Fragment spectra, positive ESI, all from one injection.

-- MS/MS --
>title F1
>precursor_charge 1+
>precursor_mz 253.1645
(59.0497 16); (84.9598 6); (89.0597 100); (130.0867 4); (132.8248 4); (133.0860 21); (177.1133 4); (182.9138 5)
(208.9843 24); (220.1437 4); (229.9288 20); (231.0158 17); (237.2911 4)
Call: Ion C11H25O6+, likely [M+H]+ of C11H24O6; structure open. Class: Organooxygen compounds. (p = 0.97). It comes off at 116 s.
Peak assignments: 133.0860 C6H13O3+ (loss of C5H12O3); 89.0597 C4H9O2+ (loss of C7H16O4); 59.0497 C3H7O+ (loss of C8H18O5)

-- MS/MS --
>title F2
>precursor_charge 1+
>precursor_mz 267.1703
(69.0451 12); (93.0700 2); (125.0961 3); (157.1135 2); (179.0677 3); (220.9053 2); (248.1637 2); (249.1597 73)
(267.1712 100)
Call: Best ion formula, uncertain: C14H23N2O3+. (p = 0.78). It comes off at 165 s.
Peak assignments: 267.1712 precursor; 249.1597 C14H21N2O2+ (loss of H2O); 69.0451 C3H5N2+ (loss of C11H18O3)

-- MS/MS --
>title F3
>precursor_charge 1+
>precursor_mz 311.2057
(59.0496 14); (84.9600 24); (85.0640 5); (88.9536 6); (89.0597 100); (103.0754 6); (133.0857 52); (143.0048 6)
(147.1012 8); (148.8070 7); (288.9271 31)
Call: Ion C14H31O7+, likely [M+H]+ of C14H30O7; structure open. (p = 0.94). It comes off at 160 s.
Chance of each structure for C14H30O7 [M+H]+: CC(O)COC(C)COCCOCCOCCOCCO (in silico) (0.08); CC(CO)OCC(C)OCCOCCOCCOCCO (in silico) (0.07); CC(O)COCCOCCOCCOCCOCC(C)O (in silico) (0.03); not listed (0.82)
Peak assignments: 147.1012 C7H15O3+ (loss of C7H16O4); 133.0857 C6H13O3+ (loss of C8H18O4); 103.0754 C5H11O2+; 89.0597 C4H9O2+; 85.0640 C5H9O+; 59.0496 C3H7O+

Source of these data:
MS platform: Q Exactive
Run type: blank
Method: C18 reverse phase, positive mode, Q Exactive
Dataset: ONR Primary - plasma
